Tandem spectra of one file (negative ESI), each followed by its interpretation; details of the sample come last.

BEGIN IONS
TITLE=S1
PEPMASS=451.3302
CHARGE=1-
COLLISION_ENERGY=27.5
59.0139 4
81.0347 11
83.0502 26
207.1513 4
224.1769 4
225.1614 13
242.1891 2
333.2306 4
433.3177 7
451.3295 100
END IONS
The ion is C24H43N4O4-. Confidence 0.98.

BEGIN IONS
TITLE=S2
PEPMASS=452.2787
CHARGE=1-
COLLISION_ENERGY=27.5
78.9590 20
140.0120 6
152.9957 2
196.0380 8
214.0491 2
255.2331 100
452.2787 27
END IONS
Fragments: 255.2331 C16H31O2-, 196.0380 C5H11NO5P-, 140.0120 C2H7NO4P-, 78.9590 O3P-. [M-H]- of LPE 16:0, C21H44NO7P (rule-based lipid annotation).

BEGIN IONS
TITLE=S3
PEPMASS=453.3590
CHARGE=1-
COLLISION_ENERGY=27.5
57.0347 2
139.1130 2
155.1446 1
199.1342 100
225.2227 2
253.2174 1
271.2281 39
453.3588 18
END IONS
The ion is C27H49O5-. Confidence 0.91.

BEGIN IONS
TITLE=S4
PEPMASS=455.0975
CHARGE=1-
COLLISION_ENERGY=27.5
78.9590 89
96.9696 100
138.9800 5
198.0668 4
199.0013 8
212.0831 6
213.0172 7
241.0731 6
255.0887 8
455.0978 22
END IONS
Characteristic ions: 96.9696 dihydrogen phosphate, 78.9590 metaphosphate. [M-H]-, C17H21N4O9P, Cc1cc2nc3c(=O)[nH]c(=O)nc-3n(CC(O)C(O)C(O)COP(=O)(O)O)c2cc1C, flavin mononucleotide [level 2].

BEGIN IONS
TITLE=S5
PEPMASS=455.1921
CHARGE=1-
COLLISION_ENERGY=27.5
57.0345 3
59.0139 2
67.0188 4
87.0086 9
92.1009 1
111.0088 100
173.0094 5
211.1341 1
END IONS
Peaks explained: 173.0094 C6H5O6-, 111.0088 C5H3O3-, 87.0086 C3H3O3-, 67.0188 C4H3O-. C22H31O10-; most likely C22H32O10 as [M-H]-. No structure assigned. Confidence 0.97.

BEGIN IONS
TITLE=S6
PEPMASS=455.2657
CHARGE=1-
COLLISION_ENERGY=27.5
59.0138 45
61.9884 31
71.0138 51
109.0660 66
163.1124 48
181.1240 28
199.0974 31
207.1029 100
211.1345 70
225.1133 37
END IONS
The ion is C24H39O8-. Confidence 0.95.

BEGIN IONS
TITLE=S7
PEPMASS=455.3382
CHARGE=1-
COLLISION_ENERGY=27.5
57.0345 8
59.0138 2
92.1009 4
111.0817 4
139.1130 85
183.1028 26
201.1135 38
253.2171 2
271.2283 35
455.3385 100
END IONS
The ion is C26H47O6-. Confidence 1.00.

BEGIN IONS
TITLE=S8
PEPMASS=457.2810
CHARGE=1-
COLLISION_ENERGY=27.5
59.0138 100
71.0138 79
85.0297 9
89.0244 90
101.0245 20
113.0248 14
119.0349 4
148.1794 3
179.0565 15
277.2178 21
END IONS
Tentative composition C24H41O8-. Confidence 0.60.

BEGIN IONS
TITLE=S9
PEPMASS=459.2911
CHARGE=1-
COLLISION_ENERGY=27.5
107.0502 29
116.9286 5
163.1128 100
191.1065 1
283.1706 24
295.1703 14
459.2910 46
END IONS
C31H39O3-; most likely C31H40O3 as [M-H]-. No structure assigned. Class: Benzene and substituted derivatives. Confidence 1.00.
Possible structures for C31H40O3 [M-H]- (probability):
- 0.48 Cc1cc(Cc2cc(C)cc(C(C)(C)C)c2O)c(O)c(Cc2cc(C)cc(C(C)(C)C)c2O)c1
- 0.05 CCCCc1cc(C)cc(Cc2cc(C)cc(Cc3cc(C)cc(CCCC)c3O)c2O)c1O
- 0.47 none of these

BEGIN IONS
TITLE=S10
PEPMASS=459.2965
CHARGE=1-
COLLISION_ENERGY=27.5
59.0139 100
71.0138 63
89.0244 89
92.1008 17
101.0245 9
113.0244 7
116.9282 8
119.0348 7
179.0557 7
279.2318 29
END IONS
Main product ions: 101.0245 C4H5O3-, 89.0244 C3H5O3-, 71.0138 C3H3O2-, 59.0139 C2H3O2-. C24H43O8-; most likely C24H44O8 as [M-H]-. No structure assigned. Confidence 0.91.
Possible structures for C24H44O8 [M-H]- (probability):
- 0.07 CCCCCCCCC=CCCCCCC(CC(=O)O)OC1OC(CO)C(O)C(O)C1O
- 0.06 CCCCCCC(CC=CCCCCCCCC(=O)O)OC1OC(CO)C(O)C(O)C1O (in silico)
- 0.05 CCCCCC=CCC=CCCCCCCCC(=O)OC(O)C(O)C(O)C(O)C(O)CO
- 0.03 CCCCCCCCC=CC(CCCCCCC(=O)O)OC1OC(CO)C(O)C(O)C1O (in silico)
- 0.79 none of these

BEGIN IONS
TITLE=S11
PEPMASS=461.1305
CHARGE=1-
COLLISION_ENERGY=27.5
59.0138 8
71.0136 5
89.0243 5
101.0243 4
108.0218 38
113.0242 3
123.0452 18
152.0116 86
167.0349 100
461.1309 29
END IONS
Main product ions: 167.0349 C8H7O4-, 123.0452 C7H7O2-, 101.0243 C4H5O3-, 89.0243 C3H5O3-, 71.0136 C3H3O2-, 59.0138 C2H3O2-. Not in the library, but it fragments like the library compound (COc1cc(C=CC(=O)O)ccc1OC1OC(CO)C(O)C(O)C1OC1OCC(O)(CO)C1O) offset by -26.0157 = -C2H2. (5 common, 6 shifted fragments) Formula C19H26O13, [M-H]-. Likely change: C2H2 fewer.

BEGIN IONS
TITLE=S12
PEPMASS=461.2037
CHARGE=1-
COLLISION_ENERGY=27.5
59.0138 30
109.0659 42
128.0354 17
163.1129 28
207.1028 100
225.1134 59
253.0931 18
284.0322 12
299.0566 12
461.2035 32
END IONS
Main product ions: 225.1134 C12H17O4-, 207.1028 C12H15O3-. C21H33O11-; most likely C21H34O11 as [M-H]-. No structure assigned. Confidence 0.97.

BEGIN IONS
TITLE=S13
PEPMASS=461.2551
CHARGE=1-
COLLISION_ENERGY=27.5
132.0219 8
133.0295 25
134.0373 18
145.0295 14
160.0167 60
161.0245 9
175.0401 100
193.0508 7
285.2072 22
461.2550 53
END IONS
Peaks explained: 285.2072 C16H29O4-, 175.0401 C10H7O3-, 133.0295 C8H5O2-. The ion is C26H37O7-. Confidence 0.94.

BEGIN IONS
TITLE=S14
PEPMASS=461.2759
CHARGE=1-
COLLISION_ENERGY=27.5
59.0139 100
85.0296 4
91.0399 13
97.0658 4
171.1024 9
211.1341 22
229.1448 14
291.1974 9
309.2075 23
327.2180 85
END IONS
Peaks explained: 327.2180 C18H31O5-, 309.2075 C18H29O4-, 229.1448 C12H21O4-, 211.1341 C12H19O3-, 91.0399 C3H7O3-, 59.0139 C2H3O2-. Tentative composition C23H41O9-. Confidence 0.75.

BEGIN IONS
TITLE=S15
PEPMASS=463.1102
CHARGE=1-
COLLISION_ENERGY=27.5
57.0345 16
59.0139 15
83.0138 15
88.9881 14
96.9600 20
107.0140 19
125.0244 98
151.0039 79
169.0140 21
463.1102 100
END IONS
C18H23O14-; most likely C18H24O14 as [M-H]-. No structure assigned. Confidence 0.94.

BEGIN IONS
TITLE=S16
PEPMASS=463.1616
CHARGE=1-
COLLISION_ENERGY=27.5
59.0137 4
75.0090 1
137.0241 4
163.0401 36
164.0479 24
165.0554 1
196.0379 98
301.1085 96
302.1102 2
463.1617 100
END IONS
C23H27O10-; most likely C23H28O10 as [M-H]-. No structure assigned. Confidence 0.98.

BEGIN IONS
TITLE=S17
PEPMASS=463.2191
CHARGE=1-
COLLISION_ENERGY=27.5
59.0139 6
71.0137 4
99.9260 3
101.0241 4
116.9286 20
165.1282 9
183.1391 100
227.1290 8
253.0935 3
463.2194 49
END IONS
C21H35O11-; most likely C21H36O11 as [M-H]-. No structure assigned. Confidence 0.96.

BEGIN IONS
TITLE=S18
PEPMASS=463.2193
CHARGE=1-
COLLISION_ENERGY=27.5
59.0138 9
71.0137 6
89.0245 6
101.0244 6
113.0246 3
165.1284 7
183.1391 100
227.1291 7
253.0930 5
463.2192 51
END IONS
C21H35O11-; most likely C21H36O11 as [M-H]-. No structure assigned. Confidence 0.97.

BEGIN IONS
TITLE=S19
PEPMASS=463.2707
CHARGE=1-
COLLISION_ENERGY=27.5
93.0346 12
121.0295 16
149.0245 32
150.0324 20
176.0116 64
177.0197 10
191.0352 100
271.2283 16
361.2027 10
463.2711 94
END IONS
C26H39O7-; most likely C26H40O7 as [M-H]-. No structure assigned. Class: Cinnamic acids and derivatives. Confidence 0.98.
Possible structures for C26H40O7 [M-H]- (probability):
- 0.16 COc1cc(C=CC(=O)OCCCCCCCCCCCCCCCC(=O)O)cc(O)c1O (in silico)
- 0.84 none of these

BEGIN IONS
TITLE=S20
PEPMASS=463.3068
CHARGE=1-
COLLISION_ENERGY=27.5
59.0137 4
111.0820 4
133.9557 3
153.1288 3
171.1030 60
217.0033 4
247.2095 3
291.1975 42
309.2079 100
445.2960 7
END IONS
The ion is C27H43O6-. Confidence 0.96.

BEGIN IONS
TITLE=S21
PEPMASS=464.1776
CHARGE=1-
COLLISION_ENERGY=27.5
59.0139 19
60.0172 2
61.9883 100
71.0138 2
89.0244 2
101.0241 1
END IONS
Level 4: C19H30NO12-.

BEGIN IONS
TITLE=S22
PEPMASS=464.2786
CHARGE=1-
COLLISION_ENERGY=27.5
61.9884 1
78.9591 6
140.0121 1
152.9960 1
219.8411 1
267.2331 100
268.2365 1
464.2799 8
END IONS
lysophosphatidylethanolamine; LPE 17:1; C22H44NO7P; [M-H]-.

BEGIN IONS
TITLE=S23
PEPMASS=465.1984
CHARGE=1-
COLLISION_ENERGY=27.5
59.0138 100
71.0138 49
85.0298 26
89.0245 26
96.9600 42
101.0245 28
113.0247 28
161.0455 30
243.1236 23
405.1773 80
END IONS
Peaks explained: 405.1773 C18H29O10-, 59.0138 C2H3O2-. The ion is C20H33O12-. Confidence 0.90.

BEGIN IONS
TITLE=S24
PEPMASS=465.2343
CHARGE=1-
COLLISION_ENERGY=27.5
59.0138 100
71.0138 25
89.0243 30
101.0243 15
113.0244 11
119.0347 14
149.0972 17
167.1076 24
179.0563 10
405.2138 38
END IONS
Fragments: 405.2138 C19H33O9-, 59.0138 C2H3O2-. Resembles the [M+HCOO]- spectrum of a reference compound (CC(O)C=CC1(O)C(C)C(OC2OC(CO)C(O)C(O)C2O)C(O)CC1(C)C, m/z 451.2185); the precursor differs by +CH2. (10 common, 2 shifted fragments) Formula C20H36O9, [M+HCOO]-. Treat the relationship as a lead only.

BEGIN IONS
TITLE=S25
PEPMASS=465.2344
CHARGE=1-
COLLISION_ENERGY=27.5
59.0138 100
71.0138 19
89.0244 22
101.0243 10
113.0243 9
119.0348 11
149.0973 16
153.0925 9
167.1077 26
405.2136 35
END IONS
Assigned ions: 405.2136 C19H33O9-, 89.0244 C3H5O3-, 71.0138 C3H3O2-, 59.0138 C2H3O2-. Level 3: related to the [M+HCOO]- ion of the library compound, CC(O)C=CC1(O)C(C)C(O)C(OC2OC(CO)C(O)C(O)C2O)CC1(C)C, with +CH2 (+14.0157 Da). (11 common, 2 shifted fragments) Likely C20H36O9, observed as [M+HCOO]-. The formula is firmer than the structure.

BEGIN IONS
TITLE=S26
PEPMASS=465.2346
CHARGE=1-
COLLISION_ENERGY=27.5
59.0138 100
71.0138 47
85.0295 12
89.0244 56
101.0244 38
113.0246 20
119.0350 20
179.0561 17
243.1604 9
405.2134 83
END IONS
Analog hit: a known compound | CC(O)C=CC1(O)C(C)C(OC2OC(CO)C(O)C(O)C2O)C(O)CC1(C)C | [M+HCOO]- | delta +14.0157 | +CH2. 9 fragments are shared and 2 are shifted. That gives C20H36O9 ([M+HCOO]-). Probably one more CH2 (methylated form or homolog); the site is not known. The link is tentative.

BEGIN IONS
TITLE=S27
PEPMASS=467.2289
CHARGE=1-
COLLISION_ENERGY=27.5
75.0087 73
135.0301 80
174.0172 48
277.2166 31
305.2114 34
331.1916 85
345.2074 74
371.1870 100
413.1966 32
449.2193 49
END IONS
C24H35O9-; most likely C24H36O9 as [M-H]-. No structure assigned. Confidence 0.83.

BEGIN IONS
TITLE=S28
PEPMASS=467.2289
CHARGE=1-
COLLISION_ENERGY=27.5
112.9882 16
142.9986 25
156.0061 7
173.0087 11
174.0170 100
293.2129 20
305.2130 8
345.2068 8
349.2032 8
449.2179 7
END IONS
C24H35O9-; most likely C24H36O9 as [M-H]-. No structure assigned. Confidence 0.94.

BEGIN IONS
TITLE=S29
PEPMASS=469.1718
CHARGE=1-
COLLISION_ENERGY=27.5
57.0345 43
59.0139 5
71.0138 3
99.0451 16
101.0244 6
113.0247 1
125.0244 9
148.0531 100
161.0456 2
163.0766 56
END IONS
C22H29O11-; most likely C22H30O11 as [M-H]-. No structure assigned. Confidence 1.00.
Possible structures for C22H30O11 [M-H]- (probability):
- 0.15 C=CCc1ccc(OC2OC(COC(=O)CC(C)(O)CC(=O)O)C(O)C(O)C2O)c(OC)c1 (in silico)
- 0.85 none of these

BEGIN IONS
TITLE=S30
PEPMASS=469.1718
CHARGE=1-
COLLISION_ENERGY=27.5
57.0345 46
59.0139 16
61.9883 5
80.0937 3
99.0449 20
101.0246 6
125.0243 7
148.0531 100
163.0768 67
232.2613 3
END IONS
C22H29O11-; most likely C22H30O11 as [M-H]-. No structure assigned. Confidence 0.99.
Possible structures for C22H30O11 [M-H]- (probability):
- 0.15 C=CCc1ccc(OC2OC(COC(=O)CC(C)(O)CC(=O)O)C(O)C(O)C2O)c(OC)c1 (in silico)
- 0.85 none of these

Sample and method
Species named by the depositors: Cycas revoluta
Acquired on: Q Exactive
Data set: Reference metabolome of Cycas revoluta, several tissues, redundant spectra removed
